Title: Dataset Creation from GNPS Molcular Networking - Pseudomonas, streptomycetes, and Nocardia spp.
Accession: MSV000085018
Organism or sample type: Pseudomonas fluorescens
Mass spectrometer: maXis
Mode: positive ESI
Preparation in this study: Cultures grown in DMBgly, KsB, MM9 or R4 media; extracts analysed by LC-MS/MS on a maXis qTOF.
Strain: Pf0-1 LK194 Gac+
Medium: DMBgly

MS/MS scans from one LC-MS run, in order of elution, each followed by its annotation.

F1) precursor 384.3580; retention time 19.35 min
282.2797[100%] (C18H36NO+)
283.2831[21%]
86.0601[13%] (C4H8NO+)
384.3592[3%] (C22H46N3O2+ (precursor))
366.3493[3%]
367.3321[3%]
ID: C22H46N3O2+; most likely C22H45N3O2 as [M+H]+. No structure assigned. (p = 0.98).
Ranked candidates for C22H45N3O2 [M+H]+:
- CCCCCCCCCCCCCCCC(=O)NCCNCCNC(C)=O (in silico) (0.23)
- something else (0.77)

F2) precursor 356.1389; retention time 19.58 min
223.0870[100%] (C14H11N2O+)
211.0870[73%] (C13H11N2O+)
356.1400[27%] (C22H18N3O2+ (precursor))
224.0926[25%]
354.1237[20%]
354.3371[16%]
212.0903[12%]
340.2274[10%]
327.1697[7%]
195.0628[7%]
196.1004[3%]
225.0959[3%]
341.2317[3%]
ID: C22H18N3O2+; most likely C22H17N3O2 as [M+H]+. No structure assigned. (p = 0.93)

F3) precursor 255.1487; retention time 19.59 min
213.1026[100%] (C13H13N2O+ (C3H6 lost))
227.0819[34%]
212.0946[33%] (C13H12N2O+•)
92.0496[27%] (C6H6N+)
255.1496[18%] (C16H19N2O+ (precursor))
185.1069[15%] (C12H13N2+ (C4H6O lost))
209.0712[12%]
214.1053[12%]
181.0762[8%] (C12H9N2+ (C4H10O lost))
183.0921[7%] (C12H11N2+ (C4H8O lost))
195.0927[5%] (C13H11N2+ (C3H8O lost))
184.0985[5%]
228.0848[5%]
135.0556[5%] (C7H7N2O+)
93.0573[4%]
186.0909[4%]
168.0813[4%]
107.0598[3%]
185.0852[2%]
110.0600[2%]
98.9836[2%]
210.0745[2%]
ID: C16H19N2O+; most likely C16H18N2O as [M+H]+. No structure assigned. (p = 0.93).
Ranked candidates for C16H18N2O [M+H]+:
- N-[4-(N-propan-2-ylanilino)phenyl]formamide, CC(C)N(c1ccccc1)c1ccc(NC=O)cc1 (0.19)
- CC(C)N(C=O)c1ccc(Nc2ccccc2)cc1 (in silico) (0.11)
- something else (0.70)

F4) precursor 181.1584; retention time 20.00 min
81.0697[100%] (C6H9+)
95.0858[89%] (C7H11+ (C5H10O lost))
69.0697[85%] (C5H9+)
83.0858[76%] (C6H11+ (C6H10O lost))
67.0541[60%] (C5H7+)
93.0697[58%] (C7H9+ (C5H12O lost))
107.0857[55%] (C8H11+ (C4H10O lost))
79.0542[50%] (C6H7+)
97.1012[46%] (C7H13+ (C5H8O lost))
121.1013[44%] (C9H13+ (C3H8O lost))
97.0649[32%] (C6H9O+ (C6H12 lost))
77.0086[24%]
97.9691[23%]
151.0602[23%]
163.1476[22%] (C12H19+ (H2O lost))
82.0137[20%]
111.0807[20%] (C7H11O+ (C5H10 lost))
109.1013[20%] (C8H13+ (C4H8O lost))
169.0716[19%]
165.0761[16%]
95.0170[16%]
85.0647[15%] (C5H9O+ (C7H12 lost))
71.0853[14%] (C5H11+)
71.0493[14%] (C4H7O+)
83.0490[13%] (C5H7O+ (C7H14 lost))
55.0540[13%] (C4H7+)
155.0557[11%]
181.1597[10%] (C12H21O+ (precursor))
111.1179[10%] (C8H15+ (C4H6O lost))
56.9651[10%]
81.0013[10%]
133.0502[10%]
179.0921[9%]
95.0518[9%]
137.0447[8%]
91.0540[8%] (C7H7+ (C5H14O lost))
ID: Composition C12H21O+; not identified further. (p = 1.00)

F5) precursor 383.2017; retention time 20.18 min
297.1675[100%] (C14H26NaO5+ (C4H6O2 lost))
383.2047[91%] (C18H32NaO7+ (precursor))
223.0947[80%] (C10H16NaO4+)
213.0735[26%] (C8H14NaO5+)
269.1359[23%] (C12H22NaO5+)
298.1711[14%]
183.0992[12%] (C8H16NaO3+)
224.0984[7%]
251.1254[6%] (C12H20NaO4+)
279.1584[6%]
282.2791[5%]
191.0229[3%]
255.1316[3%]
261.0662[3%]
184.1034[3%]
313.2073[3%]
299.1729[2%]
97.1010[2%]
270.1388[2%]
ID: C18H32NaO7+; most likely C18H32O7 as [M+Na]+. No structure assigned. (p = 0.96)

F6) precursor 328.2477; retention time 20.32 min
86.0965[100%] (C5H12N+)
312.3268[38%]
132.1022[37%] (C6H14NO2+)
95.0856[17%] (C7H11+)
88.0760[12%] (C4H10NO+)
81.0699[11%] (C6H9+)
106.0863[11%] (C4H12NO2+)
313.3298[8%]
264.2328[6%] (C17H30NO+ (CH2O2 + H2O lost))
67.0543[6%] (C5H7+)
87.1000[5%]
74.0239[5%] (C2H4NO2+)
109.1015[5%] (C8H13+)
98.9758[4%]
286.3115[4%]
133.1041[4%]
83.0856[4%]
137.1327[3%]
130.0868[3%]
69.0699[3%]
119.0854[3%]
102.0914[3%]
70.0652[3%]
161.1328[3%]
71.0858[3%]
135.1172[2%]
105.0702[2%]
97.1012[2%]
208.1709[2%]
ID: C18H34NO4+; most likely C18H33NO4 as [M+H]+. No structure assigned. (p = 0.90)

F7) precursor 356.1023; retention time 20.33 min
310.0978[100%] (C20H12N3O+ (CH2O2 lost))
311.1011[25%]
282.1030[19%] (C19H12N3+ (C2H2O3 lost))
328.1085[19%] (C20H14N3O2+ (CO lost))
356.1035[6%] (C21H14N3O3+ (precursor))
329.1116[5%]
338.0930[5%] (C21H12N3O2+ (H2O lost))
211.0506[5%] (C12H7N2O2+)
283.1063[4%]
312.1044[3%]
ID: C21H14N3O3+; most likely C21H13N3O3 as [M+H]+. No structure assigned. (p = 0.99).
Ranked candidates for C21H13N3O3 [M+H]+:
- Pityriacitrin B, O=C(O)c1cc2c([nH]c3ccccc32)c(C(=O)c2c[nH]c3ccccc23)n1 (0.43)
- O=C(O)c1cc2c([nH]c3ccccc32)c(=O)c(-c2c[nH]c3ccccc23)n1 (0.10)
- something else (0.47)

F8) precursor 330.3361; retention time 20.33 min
330.3372[100%] (C20H44NO2+ (precursor))
86.0964[16%]
312.3266[11%] (C20H42NO+ (H2O lost))
132.1022[6%]
106.0864[4%]
88.0757[3%]
95.0858[3%] (C7H11+)
313.3298[3%]
81.0698[2%] (C6H9+)
102.0915[1%]
67.0540[1%] (C5H7+)
87.1000[1%]
286.3121[1%] (C18H40NO+ (C2H4O lost))
70.0651[1%]
74.0239[1%]
264.2319[1%]
109.1008[1%] (C8H13+)
130.0864[1%]
133.1057[1%]
227.0964[1%]
85.1012[1%] (C6H13+)
69.0703[1%]
98.9757[1%]
119.0854[1%]
105.0697[1%]
93.0701[1%]
ID: Composition C20H44NO2+; not identified further. (p = 0.99)

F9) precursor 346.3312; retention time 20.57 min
298.3107[100%] (C19H40NO+ (CH4O2 lost))
346.3322[96%] (C20H44NO3+ (precursor))
299.3136[27%]
74.0599[10%] (C3H8NO+)
88.0758[7%] (C4H10NO+)
122.0811[7%] (C4H12NO3+)
328.3219[7%] (C20H42NO2+ (H2O lost))
118.0864[5%] (C5H12NO2+)
211.1194[3%]
284.2947[3%]
71.0858[3%]
300.3170[3%]
85.0292[2%]
318.2410[2%]
266.2836[2%]
ID: Composition C20H44NO3+; not identified further. (p = 1.00).
Ranked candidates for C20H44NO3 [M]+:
- CCCCCCCCCCCCCCCC[N+](O)(CCO)CCO (in silico) (0.18)
- something else (0.82)

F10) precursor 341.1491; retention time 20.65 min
309.1238[100%] (C18H17N2O3+ (CH4O lost))
291.1133[86%] (C18H15N2O2+ (CH6O2 lost))
100.0757[24%] (C5H10NO+)
292.1169[24%]
310.1271[20%]
293.1302[16%] (C18H17N2O2+ (CH4O2 lost))
263.1180[11%] (C17H15N2O+ (C2H6O3 lost))
221.0714[9%] (C14H9N2O+)
255.0768[9%] (C14H11N2O3+ (C5H10O lost))
324.3267[7%]
281.1288[7%] (C17H17N2O2+ (C2H4O2 lost))
235.0862[5%] (C15H11N2O+)
308.2957[5%]
296.3298[4%]
237.0672[4%]
341.1517[3%] (C19H21N2O4+ (precursor))
195.0558[3%]
241.0603[3%]
69.0336[2%]
213.0659[2%]
222.0760[2%]
294.1313[2%]
227.0811[2%]
256.0804[2%]
264.1244[2%]
339.1726[2%]
236.0907[2%]
ID: C19H21N2O4+; most likely C19H20N2O4 as [M+H]+. No structure assigned. (p = 0.99)

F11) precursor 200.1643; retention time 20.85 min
112.1122[100%] (C7H14N+ (C4H8O2 lost))
70.0651[40%] (C4H8N+)
58.0651[16%] (C3H8N+)
84.0807[13%] (C5H10N+)
113.1163[8%]
81.0700[8%] (C6H9+)
79.0540[2%]
71.0686[2%]
ID: C11H22NO2+; most likely C11H21NO2 as [M+H]+. No structure assigned. (p = 0.99)

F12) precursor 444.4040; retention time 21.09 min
338.3425[100%] (C22H44NO+)
444.4057[86%] (C26H54NO4+ (precursor))
339.3460[25%]
426.3956[11%] (C26H52NO3+ (H2O lost))
97.0646[6%] (C6H9O+)
88.0756[6%] (C4H10NO+)
89.0599[5%]
125.0965[3%]
71.0853[3%]
427.3997[3%]
115.0759[3%]
188.0710[2%]
340.3497[2%]
83.0859[2%]
102.0914[2%]
85.1014[2%]
ID: C26H54NO4+; most likely C26H53NO4 as [M+H]+. No structure assigned. (p = 0.85).
Ranked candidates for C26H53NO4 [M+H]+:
- CCCCCCCCC=CCCCCCCCCN(CCO)CCOCCOCCO (in silico) (0.15)
- something else (0.85)

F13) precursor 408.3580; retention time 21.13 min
308.2955[100%] (C20H38NO+)
309.2989[24%]
306.2798[12%] (C20H36NO+)
307.2840[5%]
127.0868[3%]
310.3024[3%]
89.0599[3%]
380.3633[3%]
408.3618[2%] (C24H46N3O2+ (precursor))
144.1131[2%]
ID: C24H46N3O2+; most likely C24H45N3O2 as [M+H]+. No structure assigned. (p = 0.93).
Ranked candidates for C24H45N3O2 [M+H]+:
- CCCCCCCCC=CCCCCCCCC(=O)NCCN1CCNC(=O)C1 (in silico) (0.19)
- something else (0.81)

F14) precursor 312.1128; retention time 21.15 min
185.0713[100%] (C11H9N2O+)
213.0662[42%]
167.0611[23%] (C11H7N2+)
312.1139[20%] (C20H14N3O+ (precursor))
195.0559[15%] (C12H7N2O+)
186.0743[15%]
293.1292[8%]
214.0695[8%]
168.0637[3%]
294.3163[3%]
196.0598[2%]
251.1177[2%]
ID: C20H14N3O+; most likely C20H13N3O as [M+H]+. No structure assigned. (p = 0.96).
Ranked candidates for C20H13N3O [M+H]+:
- (1H-Indol-3-yl)(9H-pyrido[3,4-b]indol-1-yl)methanone, O=C(c1c[nH]c2ccccc12)c1nccc2c1[nH]c1ccccc12 (0.16)
- Marinoquinoline F, O=C(c1c[nH]c2ccccc12)c1nc2ccccc2c2cc[nH]c12 (0.10)
- something else (0.74)

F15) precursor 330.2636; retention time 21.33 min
86.0965[100%] (C5H12N+)
132.1024[39%] (C6H14NO2+)
161.0248[38%]
97.1012[8%] (C7H13+)
83.0856[7%] (C6H11+)
87.0998[6%]
69.0701[4%]
133.1052[4%]
81.0701[3%]
163.1486[3%]
95.0858[3%]
160.0166[2%]
107.0861[2%]
74.0234[2%]
121.1014[2%]
97.0650[2%]
163.0206[2%]
ID: C18H36NO4+; most likely C18H35NO4 as [M+H]+. No structure assigned. Class: Carboxylic acids and derivatives. (p = 0.94)

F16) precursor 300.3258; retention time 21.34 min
97.1014[100%] (C7H13+)
125.0964[78%]
300.3266[73%] (C19H42NO+ (precursor))
184.2065[69%] (C12H26N+)
69.0697[51%] (C5H9+)
83.0857[42%] (C6H11+)
156.1749[39%] (C10H22N+)
97.0645[21%]
107.0862[17%]
81.0700[13%] (C6H9+)
185.2092[12%]
282.3166[12%] (C19H40N+ (H2O lost))
135.1172[11%]
115.0751[11%]
67.0543[10%] (C5H7+)
143.1076[9%]
188.2011[8%] (C11H26NO+)
79.0543[6%]
73.0645[6%] (C4H9O+)
153.1275[6%]
83.0490[5%]
98.1043[5%]
58.0652[5%] (C3H8N+)
109.1016[5%] (C8H13+)
71.0862[4%] (C5H11+)
95.0856[4%] (C7H11+)
69.0343[4%]
93.0696[4%]
126.0999[4%]
160.1704[4%]
73.0281[3%]
55.0543[3%]
283.3193[3%]
101.0975[3%]
157.1777[2%]
189.2060[2%]
ID: C19H42NO+; most likely C19H41NO as [M+H]+. No structure assigned. (p = 0.80)

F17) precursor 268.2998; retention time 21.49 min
69.0699[100%] (C5H9+)
83.0857[92%] (C6H11+)
268.3000[49%] (C18H38N+ (precursor))
97.1012[46%] (C7H13+)
71.0856[18%] (C5H11+)
236.0558[13%]
57.0700[8%] (C4H9+)
111.1164[7%] (C8H15+)
85.1017[7%] (C6H13+)
131.0016[7%]
81.0701[5%] (C6H9+)
237.0623[5%]
226.2171[4%]
67.0540[4%]
84.9599[4%]
84.0888[4%]
79.0545[3%]
98.1055[3%]
223.0465[3%]
95.0850[3%]
95.0492[2%]
70.0718[2%]
251.0805[2%]
181.0734[2%]
109.1000[2%]
183.0667[2%]
ID: Composition C18H38N+; not identified further. (p = 1.00)

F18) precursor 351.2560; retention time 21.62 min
77.0056[100%] (C2H5OS+)
289.2202[97%] (C16H33O2S+ (C2H6O2 lost))
217.1625[92%] (C12H25OS+)
351.2571[59%] (C18H39O4S+ (precursor))
307.2307[31%] (C16H35O3S+ (C2H4O lost))
245.1938[27%] (C14H29OS+)
263.2042[23%] (C14H31O2S+ (C4H8O2 lost))
71.0854[22%] (C5H11+)
89.0599[21%]
121.0319[21%] (C4H9O2S+)
290.2234[20%]
85.1013[17%] (C6H13+)
218.1656[14%]
69.0697[9%] (C5H9+)
62.9898[8%] (CH3OS+)
83.0855[6%] (C6H11+)
308.2333[6%]
246.1968[6%]
97.1010[5%] (C7H13+)
107.0702[5%] (C4H11O3+)
79.0013[5%]
291.2170[5%]
235.1727[4%] (C12H27O2S+)
264.2082[4%]
336.3268[4%]
219.1577[4%]
95.0856[4%]
57.0697[4%]
87.0264[4%]
84.9600[4%]
105.0369[3%]
175.1145[3%]
81.0698[3%]
58.9947[3%]
259.1223[2%]
111.1167[2%]
ID: Best formula C18H38O4S as [M+H]+; not identified further.
